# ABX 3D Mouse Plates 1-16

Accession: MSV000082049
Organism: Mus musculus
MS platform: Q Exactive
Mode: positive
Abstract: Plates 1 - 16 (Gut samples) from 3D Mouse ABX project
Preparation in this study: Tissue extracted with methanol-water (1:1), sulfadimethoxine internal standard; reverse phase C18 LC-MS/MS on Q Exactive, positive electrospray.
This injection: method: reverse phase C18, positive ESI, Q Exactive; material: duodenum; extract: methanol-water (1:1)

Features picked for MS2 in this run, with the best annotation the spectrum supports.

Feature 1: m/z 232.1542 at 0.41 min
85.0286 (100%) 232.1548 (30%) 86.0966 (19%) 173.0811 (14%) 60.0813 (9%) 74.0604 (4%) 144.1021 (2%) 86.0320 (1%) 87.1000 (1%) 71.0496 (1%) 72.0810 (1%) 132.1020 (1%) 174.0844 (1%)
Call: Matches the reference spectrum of CAR 4:0: C11H21NO4, ion [M+H]+.
Annotated peaks: m/z 60.0813 C3H10N+ loss of C8H12O4 | m/z 71.0496 C4H7O+ loss of C7H15NO3 | m/z 85.0286 C4H5O2+ loss of C7H17NO2 | m/z 144.1021 C7H14NO2+ loss of C4H8O2 | m/z 173.0811 C8H13O4+ loss of C3H9N | m/z 232.1548 C11H22NO4+ (precursor)

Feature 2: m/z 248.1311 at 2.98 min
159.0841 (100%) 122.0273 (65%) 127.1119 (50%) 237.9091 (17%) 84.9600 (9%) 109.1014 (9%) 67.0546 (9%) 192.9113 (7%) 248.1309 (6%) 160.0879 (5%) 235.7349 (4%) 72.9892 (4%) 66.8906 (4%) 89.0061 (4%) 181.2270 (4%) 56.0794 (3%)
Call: Ion C11H22NO3S+, likely [M+H]+ of C11H21NO3S; structure open. Likely class: Carboxylic acids and derivatives. Estimated probability 0.98.
Chance of each structure for C11H21NO3S [M+H]+: CCCCCC(=O)CCSCC(N)C(=O)O (in silico): 0.10 | other: 0.90
Annotated peaks: m/z 67.0546 C5H7+ loss of C6H15NO3S | m/z 109.1014 C8H13+ loss of C3H9NO3S | m/z 122.0273 C3H8NO2S+ loss of C8H14O | m/z 127.1119 C8H15O+ loss of C3H7NO2S | m/z 159.0841 C8H15OS+ loss of C3H7NO2 | m/z 248.1309 C11H22NO3S+ (precursor)

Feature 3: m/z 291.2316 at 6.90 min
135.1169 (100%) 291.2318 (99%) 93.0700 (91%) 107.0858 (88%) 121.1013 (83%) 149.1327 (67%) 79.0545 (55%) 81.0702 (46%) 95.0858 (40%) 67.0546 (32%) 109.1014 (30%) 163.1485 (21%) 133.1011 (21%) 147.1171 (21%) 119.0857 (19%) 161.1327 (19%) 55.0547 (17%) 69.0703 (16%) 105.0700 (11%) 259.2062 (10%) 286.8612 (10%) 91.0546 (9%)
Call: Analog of FA 18:4 ethyl ester; mass difference -14.0157, -CH2. (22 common, 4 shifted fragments) Ion C19H31O2+, neutral C19H30O2. Reads as one CH2 fewer (demethylated form or lower homolog). The scaffold is a hypothesis.
Annotated peaks: m/z 55.0547 C4H7+ | m/z 67.0546 C5H7+ | m/z 69.0703 C5H9+ | m/z 79.0545 C6H7+ | m/z 81.0702 C6H9+ | m/z 91.0546 C7H7+ | m/z 93.0700 C7H9+ loss of C12H22O2 | m/z 95.0858 C7H11+ loss of C12H20O2 | m/z 105.0700 C8H9+ loss of C11H22O2 | m/z 107.0858 C8H11+ loss of C11H20O2 | m/z 109.1014 C8H13+ loss of C11H18O2 | m/z 119.0857 C9H11+ loss of C10H20O2 | m/z 121.1013 C9H13+ loss of C10H18O2 | m/z 133.1011 C10H13+ loss of C9H18O2 | m/z 135.1169 C10H15+ loss of C9H16O2 | m/z 147.1171 C11H15+ loss of C8H16O2 | m/z 149.1327 C11H17+ loss of C8H14O2 | m/z 161.1327 C12H17+ loss of C7H14O2 | m/z 163.1485 C12H19+ loss of C7H12O2 | m/z 259.2062 C18H27O+ loss of CH4O | m/z 291.2318 C19H31O2+ (precursor)

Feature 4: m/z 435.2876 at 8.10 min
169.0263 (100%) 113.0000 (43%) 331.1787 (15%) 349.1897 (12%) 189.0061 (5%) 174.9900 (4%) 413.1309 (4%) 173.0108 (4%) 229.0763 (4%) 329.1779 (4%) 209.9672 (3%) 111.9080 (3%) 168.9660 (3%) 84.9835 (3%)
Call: Ion formula C27H40NaO3+; adduct and structure open. This ion alone may not settle the call. Estimated probability 0.93.
Annotated peaks: m/z 169.0263 C9H6NaO2+

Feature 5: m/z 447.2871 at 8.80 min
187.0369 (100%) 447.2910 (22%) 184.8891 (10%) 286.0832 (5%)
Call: Ion formula C28H40NaO3+; adduct and structure open. Likely class: Prenol lipids. This ion alone may not settle the call. Estimated probability 0.97.
Annotated peaks: m/z 187.0369 C9H8NaO3+ | m/z 447.2910 C28H40NaO3+ (precursor)

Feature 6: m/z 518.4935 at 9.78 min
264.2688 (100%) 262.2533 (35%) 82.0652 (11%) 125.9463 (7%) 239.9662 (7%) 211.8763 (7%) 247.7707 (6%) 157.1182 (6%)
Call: Level 3: Cer 34:2;O2 | C34H65NO3 | [M+H-H2O]+.
Annotated peaks: m/z 82.0652 C5H8N+ | m/z 262.2533 C18H32N+ | m/z 264.2688 C18H34N+

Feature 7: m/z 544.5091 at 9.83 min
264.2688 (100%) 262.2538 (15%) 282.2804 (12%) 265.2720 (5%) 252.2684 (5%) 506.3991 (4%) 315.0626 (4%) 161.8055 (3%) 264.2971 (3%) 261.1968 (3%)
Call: Cer 18:1;O2/18:2, C36H67NO3, [M+H-H2O]+; ceramide by its class-specific fragments.
Annotated peaks: m/z 252.2684 C17H34N+ | m/z 262.2538 C18H32N+ | m/z 264.2688 C18H34N+ | m/z 282.2804 C18H36NO+
